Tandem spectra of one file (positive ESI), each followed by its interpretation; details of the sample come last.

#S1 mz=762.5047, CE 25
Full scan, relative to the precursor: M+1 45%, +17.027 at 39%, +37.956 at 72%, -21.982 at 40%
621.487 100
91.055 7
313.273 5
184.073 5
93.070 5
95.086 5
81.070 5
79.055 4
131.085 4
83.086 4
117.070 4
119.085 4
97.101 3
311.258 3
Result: [M+H]+ of PE 38:7, C43H72NO8P (rule-based lipid annotation). Retention 8.3 min.
Assigned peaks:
- 79.055: C6H7+
- 81.070: C6H9+
- 91.055: C7H7+
- 93.070: C7H9+
- 95.086: C7H11+
- 313.273: C19H37O3+

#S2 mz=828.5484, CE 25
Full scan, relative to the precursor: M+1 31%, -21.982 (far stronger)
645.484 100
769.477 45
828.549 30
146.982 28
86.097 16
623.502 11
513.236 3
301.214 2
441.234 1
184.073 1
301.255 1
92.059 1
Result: Likely formula C46H80NO8P ([M+Na]+, ion C46H80NNaO8P+). Likely class: Glycerophospholipids. Retention 8.3 min.
Assigned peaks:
- 86.097: C5H12N+
- 146.982: C2H5NaO4P+
- 769.477: C43H71NaO8P+ (C3H9N lost)
- 828.549: C46H80NNaO8P+ precursor

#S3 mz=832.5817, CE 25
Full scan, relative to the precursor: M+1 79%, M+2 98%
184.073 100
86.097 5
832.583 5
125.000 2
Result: Likely formula C48H82NO8P ([M+H]+, ion C48H83NO8P+). Likely class: Glycerophospholipids. Retention 8.3 min.
Assigned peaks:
- 86.097: C5H12N+
- 184.073: C5H15NO4P+
- 832.583: C48H83NO8P+ precursor

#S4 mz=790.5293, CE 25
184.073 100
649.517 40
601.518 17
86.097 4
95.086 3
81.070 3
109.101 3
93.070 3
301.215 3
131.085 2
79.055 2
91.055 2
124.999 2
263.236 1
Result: No annotation. Retention 8.3 min.

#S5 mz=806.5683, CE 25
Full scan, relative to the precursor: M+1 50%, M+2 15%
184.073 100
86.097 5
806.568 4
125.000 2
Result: Lipid PC 38:6 (C46H80NO8P, [M+H]+); chains and positions are not fixed. Retention 8.3 min.
Assigned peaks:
- 86.097: C5H12N+
- 184.073: C5H15NO4P+
- 806.568: C46H81NO8P+ precursor

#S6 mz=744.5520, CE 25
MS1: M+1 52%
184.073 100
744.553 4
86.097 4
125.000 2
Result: Likely formula C41H78NO8P ([M+H]+, ion C41H79NO8P+). Retention 8.3 min.
Assigned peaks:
- 86.097: C5H12N+
- 184.073: C5H15NO4P+
- 744.553: C41H79NO8P+ precursor

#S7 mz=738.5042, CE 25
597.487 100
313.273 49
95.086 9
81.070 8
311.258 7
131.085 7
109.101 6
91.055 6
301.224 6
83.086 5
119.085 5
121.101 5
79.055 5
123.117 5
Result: Level 3: PE 36:5 | C41H72NO8P | [M+H]+. Retention 8.3 min.
Assigned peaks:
- 79.055: C6H7+
- 81.070: C6H9+
- 83.086: C6H11+
- 91.055: C7H7+
- 95.086: C7H11+
- 109.101: C8H13+
- 119.085: C9H11+
- 121.101: C9H13+
- 123.117: C9H15+
- 131.085: C10H11+
- 311.258: C19H35O3+
- 313.273: C19H37O3+

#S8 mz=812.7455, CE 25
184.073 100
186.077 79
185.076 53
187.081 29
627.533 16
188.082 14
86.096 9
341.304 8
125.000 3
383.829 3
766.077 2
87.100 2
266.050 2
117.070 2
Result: No confident match or formula. Retention 8.3 min.

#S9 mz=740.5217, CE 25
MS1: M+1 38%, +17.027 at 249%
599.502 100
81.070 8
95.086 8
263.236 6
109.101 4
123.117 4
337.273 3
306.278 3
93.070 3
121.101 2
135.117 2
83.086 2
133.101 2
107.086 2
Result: PE 36:4, C41H74NO8P, [M+H]+; phosphatidylethanolamine by its class-specific fragments. Sum composition; the individual chains are not resolved. Retention 8.3 min.
Assigned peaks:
- 81.070: C6H9+
- 95.086: C7H11+
- 109.101: C8H13+
- 599.502: C39H67O4+ (C2H8NO4P lost)

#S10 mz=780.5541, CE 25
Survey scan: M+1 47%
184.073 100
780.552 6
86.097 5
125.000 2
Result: Likely formula C44H78NO8P ([M+H]+, ion C44H79NO8P+). Likely class: Glycerophospholipids. Retention 8.3 min.
Assigned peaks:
- 86.097: C5H12N+
- 184.073: C5H15NO4P+
- 780.552: C44H79NO8P+ precursor

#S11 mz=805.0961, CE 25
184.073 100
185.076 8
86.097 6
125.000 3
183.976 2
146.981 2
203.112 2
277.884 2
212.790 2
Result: Unknown. Retention 8.3 min.

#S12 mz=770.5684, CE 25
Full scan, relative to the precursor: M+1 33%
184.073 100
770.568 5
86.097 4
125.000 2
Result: The ion is C43H81NO8P+. Likely class: Glycerophospholipids. Retention 8.3 min.
Assigned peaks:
- 184.073: C5H15NO4P+
- 770.568: C43H81NO8P+ precursor

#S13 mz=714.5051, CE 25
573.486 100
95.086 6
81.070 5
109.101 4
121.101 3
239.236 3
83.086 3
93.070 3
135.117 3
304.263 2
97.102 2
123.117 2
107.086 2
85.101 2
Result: PE 34:3, C39H72NO8P, [M+H]+; phosphatidylethanolamine by its class-specific fragments. Retention 8.3 min.
Assigned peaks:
- 81.070: C6H9+
- 95.086: C7H11+

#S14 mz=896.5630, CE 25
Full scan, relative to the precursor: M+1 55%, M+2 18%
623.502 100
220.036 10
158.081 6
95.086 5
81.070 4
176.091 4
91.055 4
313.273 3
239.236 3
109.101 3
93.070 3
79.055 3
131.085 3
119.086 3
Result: Not annotated. Retention 8.4 min.

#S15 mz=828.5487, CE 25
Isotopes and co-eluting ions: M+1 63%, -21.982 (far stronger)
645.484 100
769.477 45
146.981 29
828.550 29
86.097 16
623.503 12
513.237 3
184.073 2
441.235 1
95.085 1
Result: Likely formula C46H80NO8P ([M+Na]+, ion C46H80NNaO8P+). Likely class: Glycerophospholipids. Retention 8.4 min.
Assigned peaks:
- 86.097: C5H12N+
- 146.981: C2H5NaO4P+
- 769.477: C43H71NaO8P+ (C3H9N lost)
- 828.550: C46H80NNaO8P+ precursor

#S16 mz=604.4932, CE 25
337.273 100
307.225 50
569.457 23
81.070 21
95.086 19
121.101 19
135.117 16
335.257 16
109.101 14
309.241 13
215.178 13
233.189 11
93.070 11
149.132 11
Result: Level 3: DG 16:3_18:2 | C37H62O5 | [M+NH4]+. Retention 8.4 min.
Assigned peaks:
- 81.070: C6H9+
- 93.070: C7H9+
- 95.086: C7H11+
- 109.101: C8H13+
- 121.101: C9H13+
- 135.117: C10H15+
- 569.457: C37H61O4+ (H2O + NH3 lost)

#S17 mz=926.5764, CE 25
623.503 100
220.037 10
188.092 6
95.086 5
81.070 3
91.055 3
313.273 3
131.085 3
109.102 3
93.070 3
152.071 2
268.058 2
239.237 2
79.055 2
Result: Likely formula C49H84NO13P ([M+H]+, ion C49H85NO13P+). Likely class: Glycerophospholipids. Retention 8.4 min.
Structure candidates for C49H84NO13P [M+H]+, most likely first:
- 47% CCC=CCC=CCC=CCC=CCC=CCC=CCCC(=O)OC(COC(=O)CCCCCCCCCCCCCCC)COP(=O)(O)OCCNCC1(O)OCC(O)C(O)C1O
- 53% something else
Assigned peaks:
- 95.086: C7H11+
- 188.092: C8H14NO4+
- 220.037: C7H11NO5P+

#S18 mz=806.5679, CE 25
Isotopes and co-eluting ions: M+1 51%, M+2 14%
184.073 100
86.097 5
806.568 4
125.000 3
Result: Lipid PC 38:6 (C46H80NO8P, [M+H]+); chains and positions are not fixed. Retention 8.4 min.
Assigned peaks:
- 86.097: C5H12N+
- 184.073: C5H15NO4P+
- 806.568: C46H81NO8P+ precursor

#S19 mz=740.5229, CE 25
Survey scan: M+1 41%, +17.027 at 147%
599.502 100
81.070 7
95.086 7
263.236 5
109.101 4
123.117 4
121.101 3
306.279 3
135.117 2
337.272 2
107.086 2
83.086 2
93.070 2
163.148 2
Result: Lipid: PE 36:4 (C41H74NO8P, [M+H]+). Retention 8.4 min.
Assigned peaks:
- 81.070: C6H9+
- 95.086: C7H11+
- 599.502: C39H67O4+ (C2H8NO4P lost)

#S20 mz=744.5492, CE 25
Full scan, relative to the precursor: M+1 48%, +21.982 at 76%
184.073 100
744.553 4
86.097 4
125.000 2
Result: Likely formula C41H78NO8P ([M+H]+, ion C41H79NO8P+). Likely class: Glycerophospholipids. Retention 8.4 min.
Assigned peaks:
- 184.073: C5H15NO4P+
- 744.553: C41H79NO8P+ precursor

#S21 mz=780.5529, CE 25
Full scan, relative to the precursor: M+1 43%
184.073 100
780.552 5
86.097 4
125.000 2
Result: Likely formula C44H78NO8P ([M+H]+, ion C44H79NO8P+). Likely class: Glycerophospholipids. Retention 8.4 min.
Assigned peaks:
- 86.097: C5H12N+
- 184.073: C5H15NO4P+
- 780.552: C44H79NO8P+ precursor

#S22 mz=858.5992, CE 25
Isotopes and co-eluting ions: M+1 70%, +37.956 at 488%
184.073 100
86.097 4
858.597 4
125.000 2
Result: Likely formula C50H84NO8P ([M+H]+, ion C50H85NO8P+). Likely class: Glycerophospholipids. Retention 8.4 min.
Assigned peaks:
- 86.097: C5H12N+
- 184.073: C5H15NO4P+
- 858.597: C50H85NO8P+ precursor

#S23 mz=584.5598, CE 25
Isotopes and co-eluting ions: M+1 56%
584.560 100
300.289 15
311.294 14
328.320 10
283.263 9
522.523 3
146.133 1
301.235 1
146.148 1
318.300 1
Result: No annotation. Retention 8.5 min.

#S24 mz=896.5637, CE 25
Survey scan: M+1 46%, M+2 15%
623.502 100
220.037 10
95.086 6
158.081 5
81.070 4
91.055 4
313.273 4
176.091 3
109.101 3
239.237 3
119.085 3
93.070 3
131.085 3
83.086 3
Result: Unknown. Retention 8.5 min.

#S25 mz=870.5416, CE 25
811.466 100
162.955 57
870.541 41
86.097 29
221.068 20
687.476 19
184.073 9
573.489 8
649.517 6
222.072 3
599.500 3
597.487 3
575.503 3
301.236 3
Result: Unknown. Retention 8.5 min.

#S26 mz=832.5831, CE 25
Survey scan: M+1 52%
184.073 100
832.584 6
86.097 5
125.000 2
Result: Likely formula C48H82NO8P ([M+H]+, ion C48H83NO8P+). Likely class: Glycerophospholipids. Retention 8.5 min.
Assigned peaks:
- 86.097: C5H12N+
- 184.073: C5H15NO4P+
- 832.584: C48H83NO8P+ precursor

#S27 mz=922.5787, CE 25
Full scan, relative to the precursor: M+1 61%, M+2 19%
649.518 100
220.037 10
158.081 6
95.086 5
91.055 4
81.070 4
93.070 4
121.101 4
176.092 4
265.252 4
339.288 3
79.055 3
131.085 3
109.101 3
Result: No annotation. Retention 8.5 min.

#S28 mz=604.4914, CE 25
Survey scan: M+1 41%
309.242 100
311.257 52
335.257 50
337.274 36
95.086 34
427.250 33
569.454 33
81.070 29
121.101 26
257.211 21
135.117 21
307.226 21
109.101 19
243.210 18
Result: diacylglycerol; DG 34:5; C37H62O5; [M+NH4]+. Retention 8.5 min.
Assigned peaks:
- 81.070: C6H9+
- 95.086: C7H11+
- 109.101: C8H13+
- 121.101: C9H13+
- 135.117: C10H15+
- 257.211: C15H29O3+
- 309.242: C19H33O3+
- 311.257: C19H35O3+
- 335.257: C21H35O3+
- 337.274: C21H37O3+

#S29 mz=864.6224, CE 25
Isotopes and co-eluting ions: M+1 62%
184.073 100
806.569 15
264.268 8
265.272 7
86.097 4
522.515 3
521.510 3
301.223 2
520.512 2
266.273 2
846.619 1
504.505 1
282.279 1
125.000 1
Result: Not annotated. Retention 8.5 min.

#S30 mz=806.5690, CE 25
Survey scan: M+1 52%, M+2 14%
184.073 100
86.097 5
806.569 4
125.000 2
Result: Lipid PC 38:6 (C46H80NO8P, [M+H]+); chains and positions are not fixed. Retention 8.5 min.
Assigned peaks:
- 86.097: C5H12N+
- 184.073: C5H15NO4P+
- 806.569: C46H81NO8P+ precursor

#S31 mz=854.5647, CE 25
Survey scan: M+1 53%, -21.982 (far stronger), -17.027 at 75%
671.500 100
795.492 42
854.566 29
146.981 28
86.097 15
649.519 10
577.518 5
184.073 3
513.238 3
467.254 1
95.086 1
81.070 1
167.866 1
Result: Likely formula C48H82NO8P ([M+Na]+, ion C48H82NNaO8P+). Likely class: Glycerophospholipids. Retention 8.5 min.
Assigned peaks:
- 86.097: C5H12N+
- 146.981: C2H5NaO4P+
- 795.492: C45H73NaO8P+ (C3H9N lost)
- 854.566: C48H82NNaO8P+ precursor

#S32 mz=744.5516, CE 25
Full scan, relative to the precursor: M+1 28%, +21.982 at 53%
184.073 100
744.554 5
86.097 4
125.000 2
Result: Likely formula C41H78NO8P ([M+H]+, ion C41H79NO8P+). Likely class: Glycerophospholipids. Retention 8.5 min.
Assigned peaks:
- 184.073: C5H15NO4P+
- 744.554: C41H79NO8P+ precursor

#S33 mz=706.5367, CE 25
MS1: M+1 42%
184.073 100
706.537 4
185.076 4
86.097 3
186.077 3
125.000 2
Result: Lipid: PC 30:0 (C38H76NO8P, [M+H]+). Retention 8.6 min.
Assigned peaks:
- 184.073: C5H15NO4P+
- 706.537: C38H77NO8P+ precursor

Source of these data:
Organism: Mus musculus
Acquired on: Thermo Q Exactive Plus Orbitrap
Method: positive mode, reversed phase C18
Material: liver
Genotype: wild type
Treatment: 24 h fasting, no NAC
Study: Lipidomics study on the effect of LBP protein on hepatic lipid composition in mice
